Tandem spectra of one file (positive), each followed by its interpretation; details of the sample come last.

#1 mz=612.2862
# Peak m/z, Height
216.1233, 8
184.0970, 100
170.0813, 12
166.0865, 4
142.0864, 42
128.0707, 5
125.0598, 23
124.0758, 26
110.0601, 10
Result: Tentative composition C26H46NO15+. Confidence 0.78. Eluted at 4.4 min.
Peaks:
- m/z 110.0601 C6H8NO+
- m/z 124.0758 C7H10NO+
- m/z 125.0598 C7H9O2+
- m/z 128.0707 C6H10NO2+
- m/z 142.0864 C7H12NO2+
- m/z 166.0865 C9H12NO2+
- m/z 170.0813 C8H12NO3+
- m/z 184.0970 C9H14NO3+
- m/z 216.1233 C10H18NO4+

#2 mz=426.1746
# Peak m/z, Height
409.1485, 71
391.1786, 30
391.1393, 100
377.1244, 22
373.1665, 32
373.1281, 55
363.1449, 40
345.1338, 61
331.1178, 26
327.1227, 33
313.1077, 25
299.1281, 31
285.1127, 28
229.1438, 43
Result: C20H28NO9+; most likely C20H24O9 as [M+NH4]+. No structure assigned. Confidence 0.98. Eluted at 4.5 min.
Peaks:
- m/z 229.1438 C12H21O4+
- m/z 285.1127 C17H17O4+
- m/z 299.1281 C18H19O4+
- m/z 313.1077 C18H17O5+
- m/z 327.1227 C19H19O5+ (CH9NO4 lost)
- m/z 331.1178 C18H19O6+ (C2H9NO3 lost)
- m/z 345.1338 C19H21O6+ (CH7NO3 lost)
- m/z 363.1449 C19H23O7+ (CH5NO2 lost)
- m/z 373.1281 C20H21O7+ (2 H2O + NH3 lost)
- m/z 377.1244 C19H21O8+ (CH7NO lost)
- m/z 391.1393 C20H23O8+ (H2O + NH3 lost)
- m/z 409.1485 C20H25O9+ (NH3 lost)

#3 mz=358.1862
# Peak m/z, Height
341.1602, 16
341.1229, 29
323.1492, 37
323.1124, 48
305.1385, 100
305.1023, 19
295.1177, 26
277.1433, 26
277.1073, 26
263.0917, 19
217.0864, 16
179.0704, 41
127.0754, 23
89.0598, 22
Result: C17H28NO7+; most likely C17H24O7 as [M+NH4]+. No structure assigned. Confidence 0.90. Eluted at 4.6 min.
Peaks:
- m/z 89.0598 C4H9O2+
- m/z 127.0754 C7H11O2+
- m/z 179.0704 C10H11O3+
- m/z 263.0917 C14H15O5+ (C3H13NO2 lost)
- m/z 277.1073 C15H17O5+ (C2H11NO2 lost)
- m/z 277.1433 C16H21O4+ (CH7NO3 lost)
- m/z 295.1177 C15H19O6+ (C2H9NO lost)
- m/z 305.1385 C17H21O5+ (2 H2O + NH3 lost)
- m/z 323.1492 C17H23O6+ (H2O + NH3 lost)
- m/z 341.1602 C17H25O7+ (NH3 lost)

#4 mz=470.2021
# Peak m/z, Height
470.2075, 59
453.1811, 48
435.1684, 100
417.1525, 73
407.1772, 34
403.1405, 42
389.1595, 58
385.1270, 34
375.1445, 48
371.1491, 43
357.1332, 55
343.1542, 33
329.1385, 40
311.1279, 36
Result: No annotation. Eluted at 5.1 min.

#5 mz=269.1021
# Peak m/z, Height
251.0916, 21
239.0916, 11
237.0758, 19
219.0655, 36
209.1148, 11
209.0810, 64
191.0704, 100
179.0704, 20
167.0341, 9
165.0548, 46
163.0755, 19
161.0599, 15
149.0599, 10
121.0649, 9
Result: C13H17O6+; most likely C13H16O6 as [M+H]+. No structure assigned. Confidence 0.95. Eluted at 5.2 min.
Peaks:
- m/z 121.0649 C8H9O+
- m/z 149.0599 C9H9O2+
- m/z 161.0599 C10H9O2+
- m/z 163.0755 C10H11O2+
- m/z 165.0548 C9H9O3+
- m/z 167.0341 C8H7O4+
- m/z 179.0704 C10H11O3+ (C3H6O3 lost)
- m/z 191.0704 C11H11O3+ (C2H6O3 lost)
- m/z 209.0810 C11H13O4+ (C2H4O2 lost)
- m/z 219.0655 C12H11O4+ (CH6O2 lost)
- m/z 237.0758 C12H13O5+ (CH4O lost)
- m/z 239.0916 C12H15O5+ (CH2O lost)
- m/z 251.0916 C13H15O5+ (H2O lost)

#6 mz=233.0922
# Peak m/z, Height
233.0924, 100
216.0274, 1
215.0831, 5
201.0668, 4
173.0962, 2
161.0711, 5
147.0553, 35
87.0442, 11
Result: C12H13N2O3+; most likely C12H12N2O3 as [M+H]+. No structure assigned. Confidence 0.97. Eluted at 5.3 min.
Structure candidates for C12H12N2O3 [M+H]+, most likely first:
- methyl 3-(4-oxoquinazolin-3-yl)propanoate, COC(=O)CCn1cnc2ccccc2c1=O 0.23
- something else 0.77
Peaks:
- m/z 87.0442 C4H7O2+
- m/z 147.0553 C8H7N2O+ (C4H6O2 lost)
- m/z 161.0711 C9H9N2O+ (C3H4O2 lost)
- m/z 201.0668 C11H9N2O2+ (CH4O lost)
- m/z 233.0924 precursor

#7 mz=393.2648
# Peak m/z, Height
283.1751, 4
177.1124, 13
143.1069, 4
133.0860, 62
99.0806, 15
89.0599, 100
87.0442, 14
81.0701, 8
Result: Best formula C23H36O5 as [M+H]+; not identified further. Eluted at 5.6 min.
Peaks:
- m/z 81.0701 C6H9+
- m/z 87.0442 C4H7O2+
- m/z 99.0806 C6H11O+
- m/z 143.1069 C8H15O2+

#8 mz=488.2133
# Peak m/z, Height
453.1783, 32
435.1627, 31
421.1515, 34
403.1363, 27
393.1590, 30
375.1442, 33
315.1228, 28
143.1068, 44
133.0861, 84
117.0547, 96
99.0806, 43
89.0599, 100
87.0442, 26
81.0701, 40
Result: C22H34NO11+; most likely C22H30O11 as [M+NH4]+. No structure assigned. Confidence 0.93. Eluted at 5.7 min.
Peaks:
- m/z 81.0701 C6H9+
- m/z 87.0442 C4H7O2+
- m/z 89.0599 C4H9O2+
- m/z 99.0806 C6H11O+
- m/z 117.0547 C5H9O3+
- m/z 133.0861 C6H13O3+
- m/z 143.1068 C8H15O2+
- m/z 375.1442 C20H23O7+

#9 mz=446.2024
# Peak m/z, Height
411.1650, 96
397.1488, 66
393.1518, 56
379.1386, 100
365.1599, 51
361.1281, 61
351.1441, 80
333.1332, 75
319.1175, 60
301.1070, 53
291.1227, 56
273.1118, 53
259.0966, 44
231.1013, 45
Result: C20H32NO10+; most likely C20H28O10 as [M+NH4]+. No structure assigned. Confidence 0.97. Eluted at 6.1 min.
Peaks:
- m/z 231.1013 C14H15O3+
- m/z 301.1070 C17H17O5+
- m/z 319.1175 C17H19O6+
- m/z 333.1332 C18H21O6+
- m/z 351.1441 C18H23O7+ (C2H9NO3 lost)
- m/z 361.1281 C19H21O7+ (CH11NO3 lost)
- m/z 365.1599 C19H25O7+ (CH7NO3 lost)
- m/z 379.1386 C19H23O8+ (CH9NO2 lost)
- m/z 397.1488 C19H25O9+ (CH7NO lost)
- m/z 411.1650 C20H27O9+ (H2O + NH3 lost)

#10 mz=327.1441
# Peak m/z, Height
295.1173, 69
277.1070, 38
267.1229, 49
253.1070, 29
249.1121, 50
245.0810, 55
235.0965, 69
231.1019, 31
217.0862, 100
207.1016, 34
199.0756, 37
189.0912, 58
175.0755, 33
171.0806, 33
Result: Ion formula C16H23O7+; adduct and structure open. Confidence 1.00. Eluted at 6.2 min.
Peaks:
- m/z 171.0806 C12H11O+
- m/z 175.0755 C11H11O2+
- m/z 189.0912 C12H13O2+
- m/z 199.0756 C13H11O2+
- m/z 207.1016 C12H15O3+
- m/z 217.0862 C13H13O3+
- m/z 231.1019 C14H15O3+ (C2H8O4 lost)
- m/z 235.0965 C13H15O4+ (C3H8O3 lost)
- m/z 245.0810 C14H13O4+ (C2H10O3 lost)
- m/z 249.1121 C14H17O4+ (C2H6O3 lost)
- m/z 253.1070 C13H17O5+ (C3H6O2 lost)
- m/z 267.1229 C14H19O5+ (C2H4O2 lost)
- m/z 277.1070 C15H17O5+ (CH6O2 lost)
- m/z 295.1173 C15H19O6+ (CH4O lost)

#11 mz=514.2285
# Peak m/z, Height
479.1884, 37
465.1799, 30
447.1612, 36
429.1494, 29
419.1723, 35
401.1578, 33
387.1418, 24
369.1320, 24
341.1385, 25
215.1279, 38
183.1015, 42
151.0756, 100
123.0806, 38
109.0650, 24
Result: C24H36NO11+; most likely C24H32O11 as [M+NH4]+. No structure assigned. Confidence 0.95. Eluted at 6.7 min.
Peaks:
- m/z 109.0650 C7H9O+
- m/z 123.0806 C8H11O+
- m/z 151.0756 C9H11O2+
- m/z 183.1015 C10H15O3+
- m/z 215.1279 C11H19O4+

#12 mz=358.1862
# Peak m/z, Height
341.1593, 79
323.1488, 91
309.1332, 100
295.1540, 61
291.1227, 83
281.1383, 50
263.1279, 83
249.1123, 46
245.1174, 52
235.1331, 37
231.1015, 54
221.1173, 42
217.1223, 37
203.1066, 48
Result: C17H28NO7+; most likely C17H24O7 as [M+NH4]+. No structure assigned. Confidence 0.98. Eluted at 6.8 min.
Peaks:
- m/z 217.1223 C14H17O2+
- m/z 221.1173 C13H17O3+
- m/z 231.1015 C14H15O3+
- m/z 235.1331 C14H19O3+
- m/z 245.1174 C15H17O3+
- m/z 249.1123 C14H17O4+
- m/z 263.1279 C15H19O4+ (C2H9NO3 lost)
- m/z 281.1383 C15H21O5+ (C2H7NO2 lost)
- m/z 291.1227 C16H19O5+ (CH9NO2 lost)
- m/z 295.1540 C16H23O5+ (CH5NO2 lost)
- m/z 309.1332 C16H21O6+ (CH7NO lost)
- m/z 323.1488 C17H23O6+ (H2O + NH3 lost)
- m/z 341.1593 C17H25O7+ (NH3 lost)

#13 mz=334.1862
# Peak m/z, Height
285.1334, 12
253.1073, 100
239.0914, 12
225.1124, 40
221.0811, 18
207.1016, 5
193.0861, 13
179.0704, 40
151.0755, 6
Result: C15H28NO7+; most likely C15H24O7 as [M+NH4]+. No structure assigned. Confidence 0.97. Eluted at 7.2 min.
Peaks:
- m/z 151.0755 C9H11O2+
- m/z 179.0704 C10H11O3+
- m/z 207.1016 C12H15O3+
- m/z 221.0811 C12H13O4+
- m/z 225.1124 C12H17O4+
- m/z 239.0914 C12H15O5+ (C3H13NO2 lost)
- m/z 253.1073 C13H17O5+ (C2H11NO2 lost)
- m/z 285.1334 C14H21O6+ (CH7NO lost)

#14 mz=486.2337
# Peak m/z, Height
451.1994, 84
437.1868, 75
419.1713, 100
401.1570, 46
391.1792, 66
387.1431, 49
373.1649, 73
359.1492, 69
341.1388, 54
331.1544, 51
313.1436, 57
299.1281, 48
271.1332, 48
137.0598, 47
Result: Ion formula C23H36NO10+; adduct and structure open. Confidence 0.99. Eluted at 7.2 min.
Peaks:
- m/z 137.0598 C8H9O2+
- m/z 341.1388 C20H21O5+
- m/z 359.1492 C20H23O6+
- m/z 373.1649 C21H25O6+
- m/z 387.1431 C21H23O7+ (C2H13NO3 lost)
- m/z 419.1713 C22H27O8+ (CH9NO2 lost)

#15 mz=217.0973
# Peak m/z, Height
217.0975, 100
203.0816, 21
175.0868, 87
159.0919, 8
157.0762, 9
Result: C12H13N2O2+; most likely C12H12N2O2 as [M+H]+. No structure assigned. Class: Diazanaphthalenes. Confidence 0.99. Eluted at 7.4 min.
Peaks:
- m/z 157.0762 C10H9N2+ (C2H4O2 lost)
- m/z 159.0919 C10H11N2+ (C2H2O2 lost)
- m/z 175.0868 C10H11N2O+ (C2H2O lost)
- m/z 203.0816 C11H11N2O2+ (CH2 lost)
- m/z 217.0975 precursor

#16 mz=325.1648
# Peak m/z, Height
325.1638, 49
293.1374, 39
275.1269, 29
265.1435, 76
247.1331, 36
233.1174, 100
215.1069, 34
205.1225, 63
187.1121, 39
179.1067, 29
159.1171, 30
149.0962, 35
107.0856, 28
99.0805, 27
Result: C17H25O6+; most likely C17H24O6 as [M+H]+. No structure assigned. Confidence 0.84. Eluted at 8.0 min.
Peaks:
- m/z 99.0805 C6H11O+
- m/z 107.0856 C8H11+
- m/z 149.0962 C10H13O+
- m/z 159.1171 C12H15+
- m/z 179.1067 C11H15O2+
- m/z 187.1121 C13H15O+
- m/z 205.1225 C13H17O2+
- m/z 215.1069 C14H15O2+
- m/z 233.1174 C14H17O3+ (C3H8O3 lost)
- m/z 247.1331 C15H19O3+ (C2H6O3 lost)
- m/z 265.1435 C15H21O4+ (C2H4O2 lost)
- m/z 325.1638 precursor

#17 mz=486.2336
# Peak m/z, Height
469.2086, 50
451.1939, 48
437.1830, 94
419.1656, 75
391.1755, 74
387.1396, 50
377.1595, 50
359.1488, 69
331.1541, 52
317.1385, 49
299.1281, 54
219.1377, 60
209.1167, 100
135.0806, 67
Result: C23H36NO10+; most likely C23H32O10 as [M+NH4]+. No structure assigned. Confidence 0.95. Eluted at 8.0 min.
Peaks:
- m/z 135.0806 C9H11O+
- m/z 209.1167 C12H17O3+
- m/z 219.1377 C14H19O2+
- m/z 359.1488 C20H23O6+
- m/z 377.1595 C20H25O7+
- m/z 391.1755 C21H27O7+ (C2H9NO3 lost)
- m/z 469.2086 C23H33O10+ (NH3 lost)

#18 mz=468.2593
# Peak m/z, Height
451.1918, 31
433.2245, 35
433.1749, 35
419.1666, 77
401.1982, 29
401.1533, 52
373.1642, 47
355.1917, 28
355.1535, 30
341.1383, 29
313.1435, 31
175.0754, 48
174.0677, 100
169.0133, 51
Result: Ion formula C24H38NO8+; adduct and structure open. Confidence 0.96. Eluted at 8.0 min.
Peaks:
- m/z 169.0133 C7H5O5+
- m/z 174.0677 C11H10O2+•
- m/z 175.0754 C11H11O2+
- m/z 355.1535 C21H23O5+
- m/z 355.1917 C22H27O4+
- m/z 373.1642 C21H25O6+ (C3H13NO2 lost)

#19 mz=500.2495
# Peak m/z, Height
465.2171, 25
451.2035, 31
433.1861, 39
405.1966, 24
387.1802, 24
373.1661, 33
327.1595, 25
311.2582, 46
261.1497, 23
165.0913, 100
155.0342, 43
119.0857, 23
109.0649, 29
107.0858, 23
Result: C24H38NO10+; most likely C24H34O10 as [M+NH4]+. No structure assigned. Confidence 0.97. Eluted at 8.1 min.
Peaks:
- m/z 107.0858 C8H11+
- m/z 109.0649 C7H9O+
- m/z 119.0857 C9H11+
- m/z 155.0342 C7H7O4+
- m/z 165.0913 C10H13O2+
- m/z 261.1497 C16H21O3+
- m/z 311.2582 C19H35O3+
- m/z 373.1661 C21H25O6+
- m/z 387.1802 C22H27O6+
- m/z 433.1861 C23H29O8+ (CH9NO2 lost)

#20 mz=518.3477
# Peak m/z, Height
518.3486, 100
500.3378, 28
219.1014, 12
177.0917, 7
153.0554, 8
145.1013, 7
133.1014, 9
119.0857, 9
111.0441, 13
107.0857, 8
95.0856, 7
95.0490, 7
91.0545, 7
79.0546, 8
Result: Ion formula C30H48NO6+; adduct and structure open. Confidence 0.98. Eluted at 8.1 min.
Peaks:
- m/z 79.0546 C6H7+
- m/z 91.0545 C7H7+
- m/z 95.0490 C6H7O+
- m/z 95.0856 C7H11+
- m/z 107.0857 C8H11+
- m/z 111.0441 C6H7O2+
- m/z 119.0857 C9H11+
- m/z 133.1014 C10H13+
- m/z 145.1013 C11H13+
- m/z 153.0554 C8H9O3+
- m/z 177.0917 C11H13O2+
- m/z 219.1014 C13H15O3+
- m/z 500.3378 C30H46NO5+ (H2O lost)
- m/z 518.3486 precursor

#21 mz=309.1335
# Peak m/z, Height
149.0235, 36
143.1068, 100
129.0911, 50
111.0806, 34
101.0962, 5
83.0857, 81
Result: C16H21O6+; most likely C16H20O6 as [M+H]+. No structure assigned. Confidence 1.00. Eluted at 8.4 min.
Peaks:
- m/z 83.0857 C6H11+
- m/z 101.0962 C6H13O+
- m/z 111.0806 C7H11O+
- m/z 129.0911 C7H13O2+
- m/z 143.1068 C8H15O2+
- m/z 149.0235 C8H5O3+

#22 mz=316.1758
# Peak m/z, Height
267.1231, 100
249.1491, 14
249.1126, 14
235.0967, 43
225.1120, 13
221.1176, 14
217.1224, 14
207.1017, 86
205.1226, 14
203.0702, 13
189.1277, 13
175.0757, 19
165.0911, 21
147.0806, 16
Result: Ion formula C15H26NO6+; adduct and structure open. Confidence 1.00. Eluted at 8.6 min.
Peaks:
- m/z 147.0806 C10H11O+
- m/z 165.0911 C10H13O2+
- m/z 189.1277 C13H17O+
- m/z 203.0702 C12H11O3+
- m/z 205.1226 C13H17O2+
- m/z 207.1017 C12H15O3+
- m/z 217.1224 C14H17O2+ (CH9NO4 lost)
- m/z 221.1176 C13H17O3+ (C2H9NO3 lost)
- m/z 225.1120 C12H17O4+ (C3H9NO2 lost)
- m/z 235.0967 C13H15O4+ (C2H11NO2 lost)
- m/z 249.1126 C14H17O4+ (CH9NO2 lost)
- m/z 267.1231 C14H19O5+ (CH7NO lost)

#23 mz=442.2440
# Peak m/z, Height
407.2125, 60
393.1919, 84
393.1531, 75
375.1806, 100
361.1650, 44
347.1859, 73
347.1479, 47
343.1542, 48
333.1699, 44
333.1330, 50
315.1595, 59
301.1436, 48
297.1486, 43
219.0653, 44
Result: C22H36NO8+; most likely C22H32O8 as [M+NH4]+. No structure assigned. Confidence 0.95. Eluted at 8.6 min.
Peaks:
- m/z 219.0653 C12H11O4+
- m/z 297.1486 C19H21O3+
- m/z 315.1595 C19H23O4+
- m/z 333.1699 C19H25O5+
- m/z 343.1542 C20H23O5+ (C2H13NO3 lost)
- m/z 347.1859 C20H27O5+ (C2H9NO3 lost)
- m/z 361.1650 C20H25O6+ (C2H11NO2 lost)
- m/z 375.1806 C21H27O6+ (CH9NO2 lost)
- m/z 393.1919 C21H29O7+ (CH7NO lost)

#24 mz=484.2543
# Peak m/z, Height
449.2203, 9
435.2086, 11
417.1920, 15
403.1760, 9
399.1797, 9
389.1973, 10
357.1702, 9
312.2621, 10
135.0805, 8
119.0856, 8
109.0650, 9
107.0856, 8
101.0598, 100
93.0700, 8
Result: C24H38NO9+; most likely C24H34O9 as [M+NH4]+. No structure assigned. Confidence 0.93. Eluted at 8.6 min.
Peaks:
- m/z 93.0700 C7H9+
- m/z 101.0598 C5H9O2+
- m/z 107.0856 C8H11+
- m/z 109.0650 C7H9O+
- m/z 119.0856 C9H11+
- m/z 135.0805 C9H11O+
- m/z 357.1702 C21H25O5+
- m/z 389.1973 C22H29O6+ (C2H9NO3 lost)
- m/z 399.1797 C23H27O6+ (CH11NO3 lost)
- m/z 403.1760 C22H27O7+ (C2H11NO2 lost)
- m/z 417.1920 C23H29O7+ (CH9NO2 lost)

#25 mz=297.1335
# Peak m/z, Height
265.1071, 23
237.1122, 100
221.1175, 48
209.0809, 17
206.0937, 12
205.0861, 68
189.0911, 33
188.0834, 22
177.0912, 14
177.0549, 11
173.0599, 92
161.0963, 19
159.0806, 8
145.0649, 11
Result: C15H21O6+; most likely C15H20O6 as [M+H]+. No structure assigned. Confidence 0.90. Eluted at 8.7 min.
Peaks:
- m/z 145.0649 C10H9O+
- m/z 159.0806 C11H11O+
- m/z 161.0963 C11H13O+
- m/z 177.0549 C10H9O3+
- m/z 177.0912 C11H13O2+
- m/z 188.0834 C12H12O2+•
- m/z 189.0911 C12H13O2+
- m/z 205.0861 C12H13O3+ (C3H8O3 lost)
- m/z 206.0937 C12H14O3+•
- m/z 209.0809 C11H13O4+ (C4H8O2 lost)
- m/z 221.1175 C13H17O3+ (C2H4O3 lost)
- m/z 237.1122 C13H17O4+ (C2H4O2 lost)
- m/z 265.1071 C14H17O5+ (CH4O lost)

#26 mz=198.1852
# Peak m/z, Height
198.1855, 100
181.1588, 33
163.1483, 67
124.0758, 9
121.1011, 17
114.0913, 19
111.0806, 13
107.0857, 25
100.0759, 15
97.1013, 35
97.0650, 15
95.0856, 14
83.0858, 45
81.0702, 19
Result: Ion formula C12H24NO+; adduct and structure open. Confidence 1.00. Eluted at 9.0 min.
Peaks:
- m/z 81.0702 C6H9+
- m/z 83.0858 C6H11+
- m/z 95.0856 C7H11+
- m/z 97.0650 C6H9O+
- m/z 97.1013 C7H13+
- m/z 100.0759 C5H10NO+ (C7H14 lost)
- m/z 107.0857 C8H11+ (C4H13NO lost)
- m/z 111.0806 C7H11O+ (C5H13N lost)
- m/z 114.0913 C6H12NO+ (C6H12 lost)
- m/z 121.1011 C9H13+ (C3H11NO lost)
- m/z 163.1483 C12H19+ (H2O + NH3 lost)
- m/z 181.1588 C12H21O+ (NH3 lost)
- m/z 198.1855 precursor

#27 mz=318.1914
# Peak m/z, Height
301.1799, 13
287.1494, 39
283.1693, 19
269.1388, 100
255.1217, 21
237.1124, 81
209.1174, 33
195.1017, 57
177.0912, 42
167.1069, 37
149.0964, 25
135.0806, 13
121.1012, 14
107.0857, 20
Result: C15H28NO6+; most likely C15H24O6 as [M+NH4]+. No structure assigned. Confidence 0.95. Eluted at 9.0 min.
Peaks:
- m/z 107.0857 C8H11+
- m/z 121.1012 C9H13+
- m/z 135.0806 C9H11O+
- m/z 149.0964 C10H13O+
- m/z 167.1069 C10H15O2+
- m/z 209.1174 C12H17O3+
- m/z 237.1124 C13H17O4+ (C2H11NO2 lost)
- m/z 269.1388 C14H21O5+ (CH7NO lost)
- m/z 287.1494 C14H23O6+ (CH5N lost)

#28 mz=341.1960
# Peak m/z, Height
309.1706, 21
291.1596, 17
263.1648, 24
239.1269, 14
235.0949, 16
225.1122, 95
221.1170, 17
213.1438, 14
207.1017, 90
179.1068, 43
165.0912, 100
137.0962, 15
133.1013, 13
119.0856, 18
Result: Ion formula C18H29O6+; adduct and structure open. Confidence 0.99. Eluted at 9.3 min.
Peaks:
- m/z 119.0856 C9H11+
- m/z 133.1013 C10H13+
- m/z 137.0962 C9H13O+
- m/z 165.0912 C10H13O2+
- m/z 179.1068 C11H15O2+
- m/z 207.1017 C12H15O3+
- m/z 221.1170 C13H17O3+
- m/z 225.1122 C12H17O4+
- m/z 263.1648 C16H23O3+ (C2H6O3 lost)
- m/z 291.1596 C17H23O4+ (CH6O2 lost)
- m/z 309.1706 C17H25O5+ (CH4O lost)

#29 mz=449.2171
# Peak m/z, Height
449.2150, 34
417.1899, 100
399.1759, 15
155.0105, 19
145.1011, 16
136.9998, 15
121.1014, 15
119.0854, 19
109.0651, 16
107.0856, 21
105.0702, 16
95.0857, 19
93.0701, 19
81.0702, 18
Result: Ion formula C24H33O8+; adduct and structure open. Confidence 0.97. Eluted at 9.4 min.
Peaks:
- m/z 81.0702 C6H9+
- m/z 93.0701 C7H9+
- m/z 95.0857 C7H11+
- m/z 105.0702 C8H9+
- m/z 107.0856 C8H11+
- m/z 109.0651 C7H9O+
- m/z 119.0854 C9H11+
- m/z 121.1014 C9H13+
- m/z 145.1011 C11H13+
- m/z 417.1899 C23H29O7+ (CH4O lost)
- m/z 449.2150 precursor

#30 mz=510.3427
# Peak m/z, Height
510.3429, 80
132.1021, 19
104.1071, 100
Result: Ion formula C28H48NO7+; adduct and structure open. Class: Fatty Acyls. Confidence 0.91. Eluted at 9.4 min.
Peaks:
- m/z 104.1071 C5H14NO+
- m/z 132.1021 C6H14NO2+
- m/z 510.3429 precursor

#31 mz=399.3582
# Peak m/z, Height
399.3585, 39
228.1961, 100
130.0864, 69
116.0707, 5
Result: C23H47N2O3+; most likely C23H46N2O3 as [M+H]+. No structure assigned. Class: Carboxylic acids and derivatives. Confidence 0.96. Eluted at 9.6 min.
Peaks:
- m/z 116.0707 C5H10NO2+
- m/z 130.0864 C6H12NO2+
- m/z 228.1961 C13H26NO2+
- m/z 399.3585 precursor

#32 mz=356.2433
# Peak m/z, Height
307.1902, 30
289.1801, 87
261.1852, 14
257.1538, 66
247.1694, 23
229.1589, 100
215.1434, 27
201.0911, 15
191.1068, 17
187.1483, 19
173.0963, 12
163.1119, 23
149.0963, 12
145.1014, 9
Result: C19H34NO5+; most likely C19H30O5 as [M+NH4]+. No structure assigned. Confidence 0.99. Eluted at 9.9 min.
Peaks:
- m/z 145.1014 C11H13+
- m/z 149.0963 C10H13O+
- m/z 163.1119 C11H15O+
- m/z 173.0963 C12H13O+
- m/z 187.1483 C14H19+
- m/z 191.1068 C12H15O2+
- m/z 229.1589 C16H21O+
- m/z 247.1694 C16H23O2+
- m/z 257.1538 C17H21O2+ (C2H13NO3 lost)
- m/z 261.1852 C17H25O2+ (C2H9NO3 lost)
- m/z 289.1801 C18H25O3+ (CH9NO2 lost)
- m/z 307.1902 C18H27O4+ (CH7NO lost)

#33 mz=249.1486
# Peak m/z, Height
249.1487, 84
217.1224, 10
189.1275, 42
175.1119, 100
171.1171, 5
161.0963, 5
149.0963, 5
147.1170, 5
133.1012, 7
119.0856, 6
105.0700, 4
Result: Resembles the [M+H-H2O]+ spectrum of Methyl jasmonate (CCC=CCC1C(=O)CCC1CC(=O)OC, m/z 207.1380); the precursor differs by +C2H2O. (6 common, 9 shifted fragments) Ion formula C15H21O3+. Likely change: an acetyl group added. The formula is firmer than the structure. Eluted at 9.9 min.
Peaks:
- m/z 105.0700 C8H9+
- m/z 119.0856 C9H11+
- m/z 133.1012 C10H13+
- m/z 147.1170 C11H15+
- m/z 149.0963 C10H13O+
- m/z 161.0963 C11H13O+ (C4H8O2 lost)
- m/z 175.1119 C12H15O+ (C3H6O2 lost)
- m/z 189.1275 C13H17O+ (C2H4O2 lost)
- m/z 217.1224 C14H17O2+ (CH4O lost)
- m/z 249.1487 precursor

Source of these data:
Source given for the study: Ocean Environmental Samples
Mass spectrometer: Q Exactive
Method: Q Exactive
Title: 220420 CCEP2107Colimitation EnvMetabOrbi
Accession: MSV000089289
